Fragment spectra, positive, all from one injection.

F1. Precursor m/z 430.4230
INTENSE [over 50%] | 395.3915 [C26H51O2+ (H2O + NH3 lost)]
MODERATE [10 to 50%] | 135.1177 [C10H15+] / 143.1097 / 149.1368 / 191.1801 [C14H23+] / 281.2437 / 359.3674 [C26H47+ (H9NO3 lost)] / 377.3801 [C26H49O+ (2 H2O + NH3 lost)]
FAINT [up to 10%] | 57.0732 / 297.2777
Result: Ion C26H56NO3+, likely [M+NH4]+ of C26H52O3; structure open. Class: Fatty Acyls. (p = 0.94). RT = 3.8 min.
Ranked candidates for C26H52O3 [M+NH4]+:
16-hydroxyhexacosanoic acid, CCCCCCCCCCC(O)CCCCCCCCCCCCCCC(=O)O (0.05)
17-hydroxyhexacosanoic acid, CCCCCCCCCC(O)CCCCCCCCCCCCCCCC(=O)O (0.04)
15-hydroxyhexacosanoic acid, CCCCCCCCCCCC(O)CCCCCCCCCCCCCC(=O)O (0.04)
14-hydroxyhexacosanoic acid, CCCCCCCCCCCCC(O)CCCCCCCCCCCCC(=O)O (0.04)
20-hydroxyhexacosanoic acid, CCCCCCC(O)CCCCCCCCCCCCCCCCCCC(=O)O (0.04)
not listed (0.79)

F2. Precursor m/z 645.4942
INTENSE [over 50%] | 184.0727 [C5H15NO4P+] / 645.4907 [C35H70N2O6P+ precursor]
FAINT [up to 10%] | 124.9976 / 585.1983 / 627.4907 [C35H68N2O5P+ (H2O lost)]
Result: [M+H]+ of SM 30:2;O2, C35H69N2O6P (rule-based lipid annotation). RT = 3.8 min

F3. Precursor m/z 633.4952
INTENSE [over 50%] | 184.0740 [C5H15NO4P+] / 633.4952 [C34H70N2O6P+ precursor]
FAINT [up to 10%] | 356.0643 / 357.0648 / 358.0682 / 360.0690 / 373.0942 / 374.0984 / 573.3071 / 597.4224
Result: Level 3: SM 29:1;O2 | C34H69N2O6P | [M+H]+. Only the total of carbons and double bonds is known. RT = 4.0 min

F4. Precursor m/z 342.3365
INTENSE [over 50%] | 325.3105 [C21H41O2+ (NH3 lost)]
MODERATE [10 to 50%] | 57.0727 / 213.1848 [C13H25O2+] / 241.2152 [C15H29O2+] / 289.2936 / 307.3018 [C21H39O+ (H2O + NH3 lost)] / 342.3355 [C21H44NO2+ precursor]
FAINT [up to 10%] | 163.1499 / 185.1516 / 255.2328 [C16H31O2+ (C5H13N lost)]
Result: Composition C21H44NO2+; not identified further. (p = 0.99). RT = 4.1 min.
Ranked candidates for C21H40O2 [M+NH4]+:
10-[(1R,2S)-2-octylcyclopropyl]decanoic acid, CCCCCCCCC1CC1CCCCCCCCCC(=O)O (0.10)
not listed (0.90)

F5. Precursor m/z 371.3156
INTENSE [over 50%] | 129.0553 [C6H9O3+] / 371.3148 [C22H43O4+ precursor]
MODERATE [10 to 50%] | 101.0606 [C5H9O2+] / 111.0446 [C6H7O2+] / 147.0657 [C6H11O4+] / 241.1812 [C14H25O3+] / 259.1920 [C14H27O4+]
FAINT [up to 10%] | 57.0732 / 71.0877 / 83.0514
Result: Composition C22H43O4+; not identified further. Class: Fatty Acyls. (p = 1.00). RT = 4.3 min

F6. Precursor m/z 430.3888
INTENSE [over 50%] | 430.3884 [C25H52NO4+ precursor]
MODERATE [10 to 50%] | 174.1491 [C9H20NO2+] / 297.2792 [C19H37O2+]
FAINT [up to 10%] | 98.0976 [C6H12N+] / 116.1075 [C6H14NO+] / 156.1388 [C9H18NO+] / 412.3775 [C25H50NO3+ (H2O lost)]
Result: Ion C25H52NO4+, likely [M+H]+ of C25H51NO4; structure open. Class: Fatty Acyls. (p = 0.98). RT = 4.3 min.
Ranked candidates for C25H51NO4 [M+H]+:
CCCCCCCCCCCCCCCC(=O)OC(C)CN(CC(C)O)CC(C)O (in silico) (0.17)
not listed (0.83)

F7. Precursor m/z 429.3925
INTENSE [over 50%] | 109.1016 [C8H13+] / 393.3741 [C26H49O2+ (2 H2O lost)] / 411.3847 [C26H51O3+ (H2O lost)]
MODERATE [10 to 50%] | 67.0559 / 127.1101 / 165.0899
FAINT [up to 10%] | 57.0746 / 81.0743 / 83.0882 / 369.1937
Result: Ion C26H53O4+, likely [M+H]+ of C26H52O4; structure open. Class: Fatty Acyls. (p = 0.99). RT = 4.6 min

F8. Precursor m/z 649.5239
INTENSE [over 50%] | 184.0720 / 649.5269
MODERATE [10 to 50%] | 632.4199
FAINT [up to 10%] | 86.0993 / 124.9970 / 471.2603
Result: Lipid: SM 30:0;O2 (C35H73N2O6P, [M+H]+). RT = 4.7 min

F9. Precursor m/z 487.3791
INTENSE [over 50%] | 427.3568 [C29H47O2+ (C2H4O2 lost)] / 487.3790 [C31H51O4+ precursor]
MODERATE [10 to 50%] | 165.0921 [C10H13O2+] / 203.1070 [C13H15O2+] / 445.3685 [C29H49O3+ (C2H2O lost)]
FAINT [up to 10%] | 151.0750 [C9H11O2+] / 177.0905 [C11H13O2+] / 191.1094 / 205.1232 [C13H17O2+] / 231.1391 [C15H19O2+]
Result: Composition C31H51O4+; not identified further. Class: Prenol lipids. (p = 1.00). RT = 4.9 min

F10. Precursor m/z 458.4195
INTENSE [over 50%] | 458.4194 [C27H56NO4+ precursor]
MODERATE [10 to 50%] | 174.1488 [C9H20NO2+] / 325.3102 [C21H41O2+]
FAINT [up to 10%] | 98.0977 / 156.1388 [C9H18NO+] / 440.4109 [C27H54NO3+ (H2O lost)]
Result: Ion C27H56NO4+, likely [M+H]+ of C27H55NO4; structure open. Class: Fatty Acyls. (p = 0.94). RT = 5.0 min.
Ranked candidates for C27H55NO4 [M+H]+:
CCCCCCCCCCCCCCCCCC(=O)OC(C)CN(CC(C)O)CC(C)O (in silico) (0.10)
not listed (0.90)

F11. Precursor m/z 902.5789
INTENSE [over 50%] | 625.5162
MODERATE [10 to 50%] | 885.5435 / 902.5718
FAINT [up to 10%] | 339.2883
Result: Ion C47H85NO13P+, likely [M+NH4]+ of C47H81O13P; structure open. Class: Glycerophospholipids. (p = 1.00). RT = 5.4 min

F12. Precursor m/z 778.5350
INTENSE [over 50%] | 778.5369 [C44H77NO8P+ precursor]
MODERATE [10 to 50%] | 184.0737 [C5H15NO4P+]
FAINT [up to 10%] | 355.0697 / 356.0690 / 357.0709 / 371.0981 / 373.0989 / 430.0952 / 447.1173 / 743.1959
Result: Fragments are those of a phosphatidylcholine. Mass fits PC 36:6, C44H76NO8P, as [M+H]+. RT = 5.5 min

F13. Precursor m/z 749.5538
INTENSE [over 50%] | 749.5558 [C41H79N2NaO6P+ precursor]
MODERATE [10 to 50%] | 566.4924 / 690.4810 [C38H70NNaO6P+ (C3H9N lost)]
FAINT [up to 10%] | 184.0733 / 185.0793 / 544.5053 / 690.5481 / 691.5483 [C39H77N2NaO4P+ (C2H2O2 lost)] / 691.5754 / 747.1336
Result: Ion C41H79N2NaO6P+, likely [M+Na]+ of C41H79N2O6P; structure open. Class: Sphingolipids. (p = 0.98). RT = 5.5 min

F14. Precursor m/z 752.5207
INTENSE [over 50%] | 752.5168 [C40H76NNaO8P+ precursor]
MODERATE [10 to 50%] | 569.4494 / 693.4433 [C37H67NaO8P+ (C3H9N lost)]
FAINT [up to 10%] | 146.9812 [C2H5NaO4P+] / 184.0728 / 465.2268 / 547.4727 / 750.1049
Result: Ion C40H76NNaO8P+, likely [M+Na]+ of C40H76NO8P; structure open. Class: Glycerophospholipids. (p = 0.98). RT = 5.6 min

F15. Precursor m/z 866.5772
INTENSE [over 50%] | 589.5182 [C38H69O4+]
MODERATE [10 to 50%] | 866.5724 [C44H85NO13P+ precursor]
FAINT [up to 10%] | 806.4538 / 849.5442 [C44H82O13P+ (NH3 lost)] / 849.5793
Result: PI 35:2, C44H81O13P, [M+NH4]+; phosphatidylinositol by its class-specific fragments. RT = 5.6 min

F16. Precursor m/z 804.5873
INTENSE [over 50%] | 184.0732 [C5H15NO4P+] / 219.1747 [C15H23O+] / 220.1777
MODERATE [10 to 50%] | 221.1810 / 787.5350
FAINT [up to 10%] | 222.1835
Result: The ion is best explained as C47H83NO7P+. RT = 5.7 min

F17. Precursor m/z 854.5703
INTENSE [over 50%] | 577.5170 [C37H69O4+] / 854.5596
MODERATE [10 to 50%] | 837.5463 [C43H82O13P+ (NH3 lost)]
FAINT [up to 10%] | 184.0728 / 476.3092 / 600.2930
Result: phosphatidylinositol; PI 34:1; C43H81O13P; [M+NH4]+. Only the total of carbons and double bonds is known. RT = 5.8 min

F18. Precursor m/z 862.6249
INTENSE [over 50%] | 520.5057 / 844.6109 / 862.6215 [C46H88NO13+ precursor]
MODERATE [10 to 50%] | 264.2680 [C18H34N+] / 502.4958 [C34H64NO+] / 538.5174
FAINT [up to 10%] | 490.4993 [C33H64NO+] / 682.5631 [C40H76NO7+] / 744.5455 / 802.5484
Result: [M+H]+ of Hex2Cer 18:1;O2/16:0, C46H87NO13; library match, given at the level the spectrum supports. Compound class: dihexosylceramide. RT = 6.0 min

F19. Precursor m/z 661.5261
INTENSE [over 50%] | 520.5087 [C34H66NO2+] / 661.5300 [C36H74N2O6P+ precursor]
MODERATE [10 to 50%] | 264.2683 [C18H34N+] / 502.4944 / 600.4657 / 643.5120
FAINT [up to 10%] | 135.1176 / 256.2565 / 600.4967 / 643.5300
Result: Lipid PE-Cer 34:1;O2 (C36H73N2O6P, [M+H]+); chains and positions are not fixed. (p = 0.97). RT = 6.0 min

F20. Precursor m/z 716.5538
INTENSE [over 50%] | 716.5578 [C40H79NO7P+ precursor]
MODERATE [10 to 50%] | 184.0736 [C5H15NO4P+] / 698.5529 [C40H77NO6P+ (H2O lost)]
FAINT [up to 10%] | 264.2684 [C18H34N+] / 506.4914 [C33H64NO2+] / 518.4892 / 520.5075 [C34H66NO2+] / 536.5009 [C34H66NO3+] / 574.4835 / 575.4937
Result: Level 3: PC O-32:2 | C40H78NO7P | [M+H]+. RT = 6.0 min

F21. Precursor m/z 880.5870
INTENSE [over 50%] | 603.5329 [C39H71O4+]
MODERATE [10 to 50%] | 863.5594
Result: Ion C45H87NO13P+, likely [M+NH4]+ of C45H83O13P; structure open. Class: Glycerophospholipids. (p = 1.00). RT = 6.0 min

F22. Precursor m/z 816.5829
INTENSE [over 50%] | 184.0731 [C5H15NO4P+] / 806.5665 / 807.5701 / 808.5773 / 816.5874 [C48H83NO7P+ precursor]
MODERATE [10 to 50%] | 758.5680 / 809.5819
FAINT [up to 10%] | 185.0760 / 782.5629 / 783.5740
Result: Level 3: PC O-40:8 | C48H82NO7P | [M+H]+. RT = 6.1 min

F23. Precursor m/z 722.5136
INTENSE [over 50%] | 722.5101 [C41H73NO7P+ precursor]
MODERATE [10 to 50%] | 359.2599 [C23H35O3+] / 364.2631
FAINT [up to 10%] | 266.2830 [C18H36N+] / 279.2681 [C19H35O+] / 361.2880 / 362.2446 [C18H37NO4P+] / 438.2930 / 482.2633 / 581.5087 [C36H70O3P+]
Result: Composition C41H73NO7P+; not identified further. Class: Glycerophospholipids. (p = 1.00). RT = 6.4 min

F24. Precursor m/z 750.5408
INTENSE [over 50%] | 750.5352
MODERATE [10 to 50%] | 364.2617 / 387.2878 [C25H39O3+] / 609.5155
FAINT [up to 10%] | 184.0735 [C5H15NO4P+] / 359.2578 [C23H35O3+] / 361.2714 / 390.2821 [C27H36NO+] / 392.2940 / 732.5311 [C43H75NO6P+ (H2O lost)]
Result: Precursor ion composition C43H77NO7P+; no structure assigned. RT = 7.0 min

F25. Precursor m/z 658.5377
INTENSE [over 50%] | 337.2753 [C21H37O3+] / 658.5367 [C41H72NO5+ precursor]
MODERATE [10 to 50%] | 287.2370 [C20H31O+] / 361.2759 [C23H37O3+] / 623.5004 [C41H67O4+ (H2O + NH3 lost)] / 641.5030 / 641.5222
FAINT [up to 10%] | 189.1667 / 203.1819 / 269.2274 [C20H29+]
Result: DG 18:2_20:4, C41H68O5, [M+NH4]+; diacylglycerol by its class-specific fragments. RT = 7.3 min

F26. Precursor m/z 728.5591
INTENSE [over 50%] | 728.5563 [C41H79NO7P+ precursor]
MODERATE [10 to 50%] | 337.2738 [C21H37O3+] / 339.2897 [C21H39O3+] / 390.2779 / 392.2933 / 587.5378 [C39H71O3+]
FAINT [up to 10%] | 307.2990 [C21H39O+] / 460.2815 [C23H43NO6P+] / 462.2992 [C23H45NO6P+] / 710.5455 [C41H77NO6P+ (H2O lost)]
Result: Lipid PE O-36:3 (C41H78NO7P, [M+H]+); chains and positions are not fixed. (p = 0.95). RT = 7.3 min

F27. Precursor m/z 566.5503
INTENSE [over 50%] | 264.2698 [C18H34N+] / 548.5356
MODERATE [10 to 50%] | 236.2425 / 282.2768 / 566.5527 [C36H72NO3+ precursor]
FAINT [up to 10%] | 236.2292 / 252.2685 / 252.2795 / 518.5435 / 530.5190
Result: Head-group and chain ions give ceramide: Cer 18:1;O2/18:0, C36H71NO3, [M+H]+. RT = 7.5 min

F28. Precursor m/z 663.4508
INTENSE [over 50%] | 551.3279 [C34H48O4P+] / 607.3975 / 663.4475 [C42H64O4P+ precursor]
MODERATE [10 to 50%] | 439.2096 / 495.2635 [C30H40O4P+]
FAINT [up to 10%] | 327.0763 [C18H16O4P+] / 383.1443 / 495.2415 / 551.3024
Result: Formula only (level 4): C42H63O4P, [M+H]+. RT = 7.7 min

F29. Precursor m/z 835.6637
INTENSE [over 50%] | 835.6658 [C47H93N2NaO6P+ precursor]
MODERATE [10 to 50%] | 652.6011 / 776.5904 [C44H84NNaO6P+ (C3H9N lost)]
FAINT [up to 10%] | 184.0742 / 777.6433 / 832.9965
Result: Lipid SM 42:2;O2 (C47H93N2O6P, [M+Na]+); chains and positions are not fixed. (p = 0.95). RT = 7.7 min

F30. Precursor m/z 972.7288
INTENSE [over 50%] | 630.6169 [C42H80NO2+] / 954.7282 [C54H100NO12+ (H2O lost)] / 972.7383 [C54H102NO13+ precursor]
MODERATE [10 to 50%] | 264.2670 / 612.6127 [C42H78NO+] / 648.6500 / 912.6470 / 912.6823
FAINT [up to 10%] | 648.6198 / 912.6118
Result: [M+H]+ of C54H101NO13. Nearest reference: Hex2Cer 18:1;O2/24:1; the fit is partial. Double-bond positions are not determined. (dihexosylceramide). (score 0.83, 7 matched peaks). RT = 7.7 min

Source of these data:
Organism: Homo sapiens
Study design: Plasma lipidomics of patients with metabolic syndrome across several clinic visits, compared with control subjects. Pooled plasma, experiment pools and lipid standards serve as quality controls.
Time: visit 1
Clinical group: metabolic syndrome
Material: plasma
Data set: Metabolomics Workbench ST000663 - GNPS - Metabolic Syndrome Plasma Lipidomics
Repository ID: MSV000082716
